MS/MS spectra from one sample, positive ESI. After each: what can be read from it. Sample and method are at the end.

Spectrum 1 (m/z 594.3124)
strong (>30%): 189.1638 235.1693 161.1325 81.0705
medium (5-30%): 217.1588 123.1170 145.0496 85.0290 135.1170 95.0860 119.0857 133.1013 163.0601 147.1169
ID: C27H48NO13+; most likely C27H44O13 as [M+NH4]+. No structure assigned. Confidence 0.99. RT = 5.0 min.
Assigned peaks: m/z 81.0705 C6H9+; m/z 85.0290 C4H5O2+; m/z 95.0860 C7H11+; m/z 119.0857 C9H11+; m/z 123.1170 C9H15+; m/z 133.1013 C10H13+; m/z 135.1170 C10H15+; m/z 145.0496 C6H9O4+; m/z 147.1169 C11H15+; m/z 161.1325 C12H17+; m/z 163.0601 C6H11O5+; m/z 189.1638 C14H21+; m/z 217.1588 C15H21O+; m/z 235.1693 C15H23O2+

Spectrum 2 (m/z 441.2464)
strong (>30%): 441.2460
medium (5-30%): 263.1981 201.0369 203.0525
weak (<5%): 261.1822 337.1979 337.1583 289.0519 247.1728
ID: C21H38NaO8+; most likely C21H38O8 as [M+Na]+. No structure assigned. Confidence 0.99. RT = 4.9 min.
Assigned peaks: m/z 201.0369 C6H10NaO6+; m/z 203.0525 C6H12NaO6+; m/z 261.1822 C15H26NaO2+; m/z 263.1981 C15H28NaO2+; m/z 337.1979 C17H30NaO5+; m/z 441.2460 precursor

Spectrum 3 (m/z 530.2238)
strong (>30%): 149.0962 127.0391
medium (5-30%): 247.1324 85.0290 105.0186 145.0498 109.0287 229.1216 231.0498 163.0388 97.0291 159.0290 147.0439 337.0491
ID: C24H36NO12+; most likely C24H32O12 as [M+NH4]+. No structure assigned. Confidence 0.98. RT = 4.9 min.
Assigned peaks: m/z 85.0290 C4H5O2+; m/z 97.0291 C5H5O2+; m/z 105.0186 C3H5O4+; m/z 109.0287 C6H5O2+; m/z 127.0391 C6H7O3+; m/z 145.0498 C6H9O4+; m/z 147.0439 C9H7O2+; m/z 149.0962 C10H13O+; m/z 159.0290 C6H7O5+; m/z 163.0388 C9H7O3+; m/z 231.0498 C9H11O7+; m/z 247.1324 C15H19O3+

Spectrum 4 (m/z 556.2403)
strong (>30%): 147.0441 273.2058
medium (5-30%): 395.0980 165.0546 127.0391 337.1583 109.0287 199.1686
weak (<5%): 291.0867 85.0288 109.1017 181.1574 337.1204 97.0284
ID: C26H38NO12+; most likely C26H34O12 as [M+NH4]+. No structure assigned. Confidence 0.96. RT = 5.6 min.
Assigned peaks: m/z 85.0288 C4H5O2+; m/z 109.0287 C6H5O2+; m/z 109.1017 C8H13+; m/z 127.0391 C6H7O3+; m/z 147.0441 C9H7O2+; m/z 165.0546 C9H9O3+; m/z 273.2058 C15H29O4+; m/z 291.0867 C15H15O6+; m/z 395.0980 C18H19O10+

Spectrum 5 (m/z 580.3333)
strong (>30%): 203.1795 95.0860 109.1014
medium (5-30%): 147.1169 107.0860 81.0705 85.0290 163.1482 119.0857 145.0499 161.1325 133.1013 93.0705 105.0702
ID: C27H50NO12+; most likely C27H46O12 as [M+NH4]+. No structure assigned. Likely class: Prenol lipids. Confidence 0.99. RT = 5.1 min.
Assigned peaks: m/z 81.0705 C6H9+; m/z 85.0290 C4H5O2+; m/z 93.0705 C7H9+; m/z 95.0860 C7H11+; m/z 105.0702 C8H9+; m/z 107.0860 C8H11+; m/z 109.1014 C8H13+; m/z 119.0857 C9H11+; m/z 133.1013 C10H13+; m/z 145.0499 C6H9O4+; m/z 147.1169 C11H15+; m/z 161.1325 C12H17+; m/z 163.1482 C12H19+; m/z 203.1795 C15H23+

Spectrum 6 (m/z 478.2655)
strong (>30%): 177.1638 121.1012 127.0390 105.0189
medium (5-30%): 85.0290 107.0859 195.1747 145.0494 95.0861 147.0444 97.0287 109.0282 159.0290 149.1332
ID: C22H40NO10+; most likely C22H36O10 as [M+NH4]+. No structure assigned. Confidence 0.98. RT = 5.0 min.
Assigned peaks: m/z 85.0290 C4H5O2+; m/z 95.0861 C7H11+; m/z 97.0287 C5H5O2+; m/z 105.0189 C3H5O4+; m/z 107.0859 C8H11+; m/z 109.0282 C6H5O2+; m/z 121.1012 C9H13+; m/z 127.0390 C6H7O3+; m/z 145.0494 C6H9O4+; m/z 147.0444 C9H7O2+; m/z 149.1332 C11H17+; m/z 159.0290 C6H7O5+; m/z 177.1638 C13H21+; m/z 195.1747 C13H23O+

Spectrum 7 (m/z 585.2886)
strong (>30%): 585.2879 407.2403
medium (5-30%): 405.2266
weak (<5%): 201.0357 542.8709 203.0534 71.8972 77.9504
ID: C27H46NaO12+; most likely C27H46O12 as [M+Na]+. No structure assigned. Likely class: Prenol lipids. Confidence 0.99. RT = 5.1 min.
Assigned peaks: m/z 203.0534 C6H12NaO6+; m/z 405.2266 C21H34NaO6+; m/z 407.2403 C21H36NaO6+; m/z 585.2879 precursor

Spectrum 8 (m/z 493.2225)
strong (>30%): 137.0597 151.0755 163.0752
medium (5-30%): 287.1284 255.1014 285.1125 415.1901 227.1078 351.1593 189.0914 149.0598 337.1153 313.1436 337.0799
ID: Best ion formula, uncertain: C29H33O7+. Confidence 0.81. RT = 5.0 min.
Assigned peaks: m/z 137.0597 C8H9O2+; m/z 149.0598 C9H9O2+; m/z 151.0755 C9H11O2+; m/z 163.0752 C10H11O2+; m/z 189.0914 C12H13O2+; m/z 227.1078 C15H15O2+; m/z 255.1014 C16H15O3+; m/z 285.1125 C17H17O4+; m/z 287.1284 C17H19O4+; m/z 313.1436 C19H21O4+; m/z 351.1593 C22H23O4+; m/z 415.1901 C27H27O4+ loss of C2H6O3

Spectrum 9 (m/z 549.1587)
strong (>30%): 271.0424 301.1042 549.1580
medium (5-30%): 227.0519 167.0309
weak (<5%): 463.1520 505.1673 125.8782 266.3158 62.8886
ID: C24H30NaO13+; most likely C24H30O13 as [M+Na]+. No structure assigned. Confidence 0.99. RT = 5.7 min.
Assigned peaks: m/z 167.0309 C6H8NaO4+; m/z 271.0424 C9H12NaO8+; m/z 301.1042 C15H18NaO5+; m/z 505.1673 C23H30NaO11+ loss of CO2; m/z 549.1580 precursor

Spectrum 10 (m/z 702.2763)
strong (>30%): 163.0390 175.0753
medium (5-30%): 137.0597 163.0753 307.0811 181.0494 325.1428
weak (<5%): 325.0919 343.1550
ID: C35H44NO14+; most likely C35H40O14 as [M+NH4]+. No structure assigned. Likely class: Lignan glycosides. Confidence 0.99. RT = 4.8 min.
Chance of each structure for C35H40O14 [M+NH4]+: 12% COc1cc(C2OCC(Cc3ccc(OC4OC(COC(=O)C=Cc5ccc(O)c(O)c5)C(O)C(O)C4O)c(OC)c3)C2CO)ccc1O (in silico); 5% COc1cc(CC2COC(c3ccc(O)c(OC)c3)C2COC2OC(COC(=O)C=Cc3ccc(O)c(O)c3)C(O)C(O)C2O)ccc1O (in silico); 83% something else
Assigned peaks: m/z 137.0597 C8H9O2+; m/z 163.0390 C9H7O3+; m/z 163.0753 C10H11O2+; m/z 175.0753 C11H11O2+; m/z 181.0494 C9H9O4+; m/z 307.0811 C15H15O7+; m/z 325.0919 C15H17O8+

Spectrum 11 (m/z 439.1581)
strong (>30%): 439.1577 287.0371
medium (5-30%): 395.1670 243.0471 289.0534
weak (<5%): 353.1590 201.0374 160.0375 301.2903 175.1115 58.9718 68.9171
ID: C19H28NaO10+; most likely C19H28O10 as [M+Na]+. No structure assigned. Confidence 0.95. RT = 5.0 min.
Assigned peaks: m/z 243.0471 C8H12NaO7+; m/z 287.0371 C9H12NaO9+; m/z 289.0534 C9H14NaO9+; m/z 395.1670 C18H28NaO8+ loss of CO2; m/z 439.1577 precursor

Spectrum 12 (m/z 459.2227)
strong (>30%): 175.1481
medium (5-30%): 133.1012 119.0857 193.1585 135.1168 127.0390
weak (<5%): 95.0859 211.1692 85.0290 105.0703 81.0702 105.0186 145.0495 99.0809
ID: Ion formula C22H35O10+; adduct and structure open. Confidence 0.99. RT = 4.8 min.
Assigned peaks: m/z 95.0859 C7H11+; m/z 119.0857 C9H11+; m/z 127.0390 C6H7O3+; m/z 133.1012 C10H13+; m/z 135.1168 C10H15+; m/z 175.1481 C13H19+; m/z 193.1585 C13H21O+

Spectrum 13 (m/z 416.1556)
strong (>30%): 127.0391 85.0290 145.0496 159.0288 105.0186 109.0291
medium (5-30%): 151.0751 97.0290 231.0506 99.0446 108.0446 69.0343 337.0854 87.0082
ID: C18H26NO10+; most likely C18H22O10 as [M+NH4]+. No structure assigned. Confidence 0.98. RT = 5.2 min.
Assigned peaks: m/z 69.0343 C4H5O+; m/z 85.0290 C4H5O2+; m/z 87.0082 C3H3O3+; m/z 97.0290 C5H5O2+; m/z 99.0446 C5H7O2+; m/z 105.0186 C3H5O4+; m/z 109.0291 C6H5O2+; m/z 127.0391 C6H7O3+; m/z 145.0496 C6H9O4+; m/z 151.0751 C9H11O2+; m/z 159.0288 C6H7O5+; m/z 231.0506 C9H11O7+

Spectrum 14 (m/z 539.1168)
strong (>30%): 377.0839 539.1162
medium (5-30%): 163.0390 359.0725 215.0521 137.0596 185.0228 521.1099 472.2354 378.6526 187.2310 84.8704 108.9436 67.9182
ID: Ion formula C25H24NaO12+; adduct and structure open. Likely class: Organooxygen compounds. Confidence 0.98. RT = 4.9 min.
Assigned peaks: m/z 137.0596 C8H9O2+; m/z 163.0390 C9H7O3+; m/z 215.0521 C7H12NaO6+; m/z 377.0839 C16H18NaO9+; m/z 539.1162 precursor

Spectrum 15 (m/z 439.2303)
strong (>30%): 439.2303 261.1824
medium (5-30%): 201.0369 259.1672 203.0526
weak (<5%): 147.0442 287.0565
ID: C21H36NaO8+; most likely C21H36O8 as [M+Na]+. No structure assigned. Confidence 0.99. RT = 4.8 min.
Assigned peaks: m/z 147.0442 C9H7O2+; m/z 201.0369 C6H10NaO6+; m/z 203.0526 C6H12NaO6+; m/z 259.1672 C15H24NaO2+; m/z 261.1824 C15H26NaO2+; m/z 439.2303 precursor

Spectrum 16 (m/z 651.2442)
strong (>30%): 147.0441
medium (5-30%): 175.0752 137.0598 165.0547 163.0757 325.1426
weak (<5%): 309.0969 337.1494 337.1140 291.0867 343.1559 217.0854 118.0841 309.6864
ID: Ion formula C35H39O12+; adduct and structure open. Confidence 0.97. RT = 5.1 min.
Assigned peaks: m/z 137.0598 C8H9O2+; m/z 147.0441 C9H7O2+; m/z 163.0757 C10H11O2+; m/z 165.0547 C9H9O3+; m/z 175.0752 C11H11O2+

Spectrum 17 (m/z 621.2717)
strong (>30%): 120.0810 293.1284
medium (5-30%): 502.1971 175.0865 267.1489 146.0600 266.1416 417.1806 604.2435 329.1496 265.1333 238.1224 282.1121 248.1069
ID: Ion formula C36H37N4O6+; adduct and structure open. Likely class: Carboxylic acids and derivatives. Confidence 0.98. RT = 5.0 min.
Assigned peaks: m/z 120.0810 C8H10N+; m/z 146.0600 C9H8NO+; m/z 175.0865 C10H11N2O+; m/z 238.1224 C16H16NO+; m/z 248.1069 C17H14NO+; m/z 265.1333 C17H17N2O+; m/z 266.1416 C17H18N2O+•; m/z 267.1489 C17H19N2O+; m/z 282.1121 C17H16NO3+; m/z 293.1284 C18H17N2O2+; m/z 329.1496 C18H21N2O4+; m/z 417.1806 C25H25N2O4+; m/z 502.1971 C28H28N3O6+; m/z 604.2435 C36H34N3O6+ loss of NH3

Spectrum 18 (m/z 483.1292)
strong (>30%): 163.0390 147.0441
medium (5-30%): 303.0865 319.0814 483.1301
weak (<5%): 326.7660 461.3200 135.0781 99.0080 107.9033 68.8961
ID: Ion formula C25H23O10+; adduct and structure open. Confidence 1.00. RT = 5.1 min.
Assigned peaks: m/z 147.0441 C9H7O2+; m/z 163.0390 C9H7O3+; m/z 303.0865 C16H15O6+; m/z 319.0814 C16H15O7+; m/z 483.1301 precursor

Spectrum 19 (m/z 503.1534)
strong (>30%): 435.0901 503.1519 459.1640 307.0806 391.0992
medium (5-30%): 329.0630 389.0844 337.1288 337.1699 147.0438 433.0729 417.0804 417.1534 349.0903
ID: C23H28NaO11+; most likely C23H28O11 as [M+Na]+. No structure assigned. Confidence 0.90. RT = 5.6 min.
Assigned peaks: m/z 147.0438 C9H7O2+; m/z 329.0630 C15H14NaO7+; m/z 337.1288 C17H21O7+; m/z 349.0903 C15H18NaO8+; m/z 389.0844 C17H18NaO9+; m/z 391.0992 C17H20NaO9+; m/z 417.0804 C18H18NaO10+ loss of C5H10O; m/z 417.1534 C20H26NaO8+ loss of C3H2O3; m/z 435.0901 C18H20NaO11+ loss of C5H8; m/z 459.1640 C22H28NaO9+ loss of CO2; m/z 503.1519 precursor

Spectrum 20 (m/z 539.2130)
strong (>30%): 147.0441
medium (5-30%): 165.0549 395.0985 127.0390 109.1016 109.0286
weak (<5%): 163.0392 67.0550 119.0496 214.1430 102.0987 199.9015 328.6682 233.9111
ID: C26H35O12+; most likely C26H34O12 as [M+H]+. No structure assigned. Confidence 0.82. RT = 5.5 min.
Assigned peaks: m/z 109.0286 C6H5O2+; m/z 109.1016 C8H13+; m/z 127.0390 C6H7O3+; m/z 147.0441 C9H7O2+; m/z 163.0392 C9H7O3+; m/z 165.0549 C9H9O3+; m/z 395.0985 C18H19O10+

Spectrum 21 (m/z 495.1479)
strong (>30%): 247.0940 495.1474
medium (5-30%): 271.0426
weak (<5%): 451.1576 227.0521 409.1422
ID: C21H28NaO12+; most likely C21H28O12 as [M+Na]+. No structure assigned. Confidence 0.99. RT = 5.4 min.
Assigned peaks: m/z 247.0940 C12H16NaO4+; m/z 271.0426 C9H12NaO8+; m/z 451.1576 C20H28NaO10+ loss of CO2; m/z 495.1474 precursor

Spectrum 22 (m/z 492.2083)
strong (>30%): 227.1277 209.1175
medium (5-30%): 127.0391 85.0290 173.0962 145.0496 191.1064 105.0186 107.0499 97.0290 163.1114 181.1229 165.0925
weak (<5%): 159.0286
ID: C21H34NO12+; most likely C21H30O12 as [M+NH4]+. No structure assigned. Confidence 0.98. RT = 5.5 min.
Chance of each structure for C21H30O12 [M+NH4]+: 12% O=C(O)CC(=O)OCC1OC(OCCC=CCC2C(=O)CCC2CC(=O)O)C(O)C(O)C1O (in silico); 88% something else
Assigned peaks: m/z 85.0290 C4H5O2+; m/z 97.0290 C5H5O2+; m/z 105.0186 C3H5O4+; m/z 107.0499 C7H7O+; m/z 127.0391 C6H7O3+; m/z 145.0496 C6H9O4+; m/z 159.0286 C6H7O5+; m/z 163.1114 C11H15O+; m/z 173.0962 C12H13O+; m/z 181.1229 C11H17O2+; m/z 191.1064 C12H15O2+; m/z 209.1175 C12H17O3+; m/z 227.1277 C12H19O4+

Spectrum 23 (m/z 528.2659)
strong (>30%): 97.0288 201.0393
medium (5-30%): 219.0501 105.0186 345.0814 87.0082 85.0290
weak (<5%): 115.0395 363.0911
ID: C22H42NO13+; most likely C22H38O13 as [M+NH4]+. No structure assigned. Confidence 0.99. RT = 5.5 min.
Assigned peaks: m/z 85.0290 C4H5O2+; m/z 87.0082 C3H3O3+; m/z 97.0288 C5H5O2+; m/z 105.0186 C3H5O4+; m/z 115.0395 C5H7O3+; m/z 201.0393 C8H9O6+; m/z 219.0501 C8H11O7+

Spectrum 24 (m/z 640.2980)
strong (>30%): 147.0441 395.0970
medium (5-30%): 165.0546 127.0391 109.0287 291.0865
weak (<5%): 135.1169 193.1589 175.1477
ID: C31H46NO13+; most likely C31H42O13 as [M+NH4]+. No structure assigned. Confidence 0.98. RT = 5.5 min.
Assigned peaks: m/z 109.0287 C6H5O2+; m/z 127.0391 C6H7O3+; m/z 135.1169 C10H15+; m/z 147.0441 C9H7O2+; m/z 165.0546 C9H9O3+; m/z 193.1589 C13H21O+; m/z 291.0865 C15H15O6+; m/z 395.0970 C18H19O10+

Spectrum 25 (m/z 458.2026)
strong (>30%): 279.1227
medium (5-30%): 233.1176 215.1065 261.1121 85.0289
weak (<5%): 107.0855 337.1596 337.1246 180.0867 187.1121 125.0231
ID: C21H32NO10+; most likely C21H28O10 as [M+NH4]+. No structure assigned. Confidence 0.97. RT = 5.4 min.
Assigned peaks: m/z 85.0289 C4H5O2+; m/z 107.0855 C8H11+; m/z 215.1065 C14H15O2+; m/z 233.1176 C14H17O3+; m/z 261.1121 C15H17O4+; m/z 279.1227 C15H19O5+

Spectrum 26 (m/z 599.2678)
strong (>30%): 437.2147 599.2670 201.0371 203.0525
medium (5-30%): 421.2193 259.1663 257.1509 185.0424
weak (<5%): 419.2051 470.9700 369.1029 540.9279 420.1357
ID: C27H44NaO13+; most likely C27H44O13 as [M+Na]+. No structure assigned. Likely class: Prenol lipids. Confidence 0.99. RT = 5.1 min.
Assigned peaks: m/z 185.0424 C6H10NaO5+; m/z 201.0371 C6H10NaO6+; m/z 203.0525 C6H12NaO6+; m/z 257.1509 C15H22NaO2+; m/z 421.2193 C21H34NaO7+; m/z 437.2147 C21H34NaO8+; m/z 599.2670 precursor

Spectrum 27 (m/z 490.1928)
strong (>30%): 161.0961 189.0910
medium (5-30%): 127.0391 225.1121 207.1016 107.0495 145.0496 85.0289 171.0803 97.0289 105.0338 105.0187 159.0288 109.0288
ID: C21H32NO12+; most likely C21H28O12 as [M+NH4]+. No structure assigned. Confidence 0.96. RT = 5.4 min.
Assigned peaks: m/z 85.0289 C4H5O2+; m/z 97.0289 C5H5O2+; m/z 105.0187 C3H5O4+; m/z 105.0338 C7H5O+; m/z 107.0495 C7H7O+; m/z 109.0288 C6H5O2+; m/z 127.0391 C6H7O3+; m/z 145.0496 C6H9O4+; m/z 159.0288 C6H7O5+; m/z 161.0961 C11H13O+; m/z 171.0803 C12H11O+; m/z 189.0910 C12H13O2+; m/z 207.1016 C12H15O3+; m/z 225.1121 C12H17O4+

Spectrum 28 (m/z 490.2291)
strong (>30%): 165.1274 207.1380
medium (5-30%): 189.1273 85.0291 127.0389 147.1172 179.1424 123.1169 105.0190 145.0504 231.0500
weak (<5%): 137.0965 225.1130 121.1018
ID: C22H36NO11+; most likely C22H32O11 as [M+NH4]+. No structure assigned. Confidence 0.98. RT = 5.1 min.
Assigned peaks: m/z 85.0291 C4H5O2+; m/z 105.0190 C3H5O4+; m/z 121.1018 C9H13+; m/z 123.1169 C9H15+; m/z 127.0389 C6H7O3+; m/z 137.0965 C9H13O+; m/z 145.0504 C6H9O4+; m/z 147.1172 C11H15+; m/z 165.1274 C11H17O+; m/z 189.1273 C13H17O+; m/z 207.1380 C13H19O2+; m/z 225.1130 C12H17O4+; m/z 231.0500 C9H11O7+

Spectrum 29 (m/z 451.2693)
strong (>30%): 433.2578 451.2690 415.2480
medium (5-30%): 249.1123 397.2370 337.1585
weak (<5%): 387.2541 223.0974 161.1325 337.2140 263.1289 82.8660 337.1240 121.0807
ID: Best ion formula, uncertain: C25H39O7+. Confidence 0.85. RT = 5.5 min.
Assigned peaks: m/z 249.1123 C14H17O4+; m/z 387.2541 C24H35O4+ loss of CH2O2 + H2O; m/z 397.2370 C25H33O4+ loss of 3 H2O; m/z 415.2480 C25H35O5+ loss of 2 H2O; m/z 433.2578 C25H37O6+ loss of H2O; m/z 451.2690 precursor

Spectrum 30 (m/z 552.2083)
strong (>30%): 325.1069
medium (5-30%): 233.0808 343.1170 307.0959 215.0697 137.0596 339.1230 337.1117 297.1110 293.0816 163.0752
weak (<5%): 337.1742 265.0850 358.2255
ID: C26H34NO12+; most likely C26H30O12 as [M+NH4]+. No structure assigned. Confidence 0.93. RT = 4.9 min.
Chance of each structure for C26H30O12 [M+NH4]+: 6% COc1cc(C2Oc3c(OC)cc(C=CC(=O)OC4OC(CO)C(O)C(O)C4O)cc3C2CO)ccc1O (in silico); 4% Aegineoside, COc1cc(C2Oc3c(OC)cc(C=CC(=O)O)cc3C2CO)ccc1OC1OC(CO)C(O)C(O)C1O; 90% something else
Assigned peaks: m/z 137.0596 C8H9O2+; m/z 163.0752 C10H11O2+; m/z 233.0808 C13H13O4+; m/z 293.0816 C18H13O4+; m/z 325.1069 C19H17O5+; m/z 339.1230 C20H19O5+; m/z 343.1170 C19H19O6+

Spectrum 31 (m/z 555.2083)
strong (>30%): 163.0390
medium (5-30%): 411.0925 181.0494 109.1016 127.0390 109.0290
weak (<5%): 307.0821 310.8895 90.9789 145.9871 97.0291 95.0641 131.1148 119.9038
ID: Ion formula C26H35O13+; adduct and structure open. Confidence 0.94. RT = 5.2 min.
Assigned peaks: m/z 109.0290 C6H5O2+; m/z 109.1016 C8H13+; m/z 127.0390 C6H7O3+; m/z 163.0390 C9H7O3+; m/z 181.0494 C9H9O4+; m/z 307.0821 C15H15O7+; m/z 411.0925 C18H19O11+

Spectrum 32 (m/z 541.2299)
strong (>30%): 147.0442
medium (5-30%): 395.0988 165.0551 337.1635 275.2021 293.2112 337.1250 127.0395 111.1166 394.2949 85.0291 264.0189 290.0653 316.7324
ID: Ion formula C26H37O12+; adduct and structure open. Confidence 0.92. RT = 5.6 min.
Assigned peaks: m/z 85.0291 C4H5O2+; m/z 111.1166 C8H15+; m/z 127.0395 C6H7O3+; m/z 147.0442 C9H7O2+; m/z 165.0551 C9H9O3+; m/z 275.2021 C18H27O2+; m/z 293.2112 C18H29O3+; m/z 395.0988 C18H19O10+

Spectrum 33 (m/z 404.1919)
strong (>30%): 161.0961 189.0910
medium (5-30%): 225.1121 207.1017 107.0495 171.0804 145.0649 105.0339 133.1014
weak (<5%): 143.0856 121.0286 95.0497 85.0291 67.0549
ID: C18H30NO9+; most likely C18H26O9 as [M+NH4]+. No structure assigned. Confidence 0.99. RT = 5.1 min.
Assigned peaks: m/z 105.0339 C7H5O+; m/z 107.0495 C7H7O+; m/z 133.1014 C10H13+; m/z 143.0856 C11H11+; m/z 145.0649 C10H9O+; m/z 161.0961 C11H13O+; m/z 171.0804 C12H11O+; m/z 189.0910 C12H13O2+; m/z 207.1017 C12H15O3+; m/z 225.1121 C12H17O4+

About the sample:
Source: Pyrrosia lingua
Acquired on: Orbitrap Fusion
This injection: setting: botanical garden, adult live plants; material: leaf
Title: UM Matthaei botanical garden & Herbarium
Tags: Plant peptides
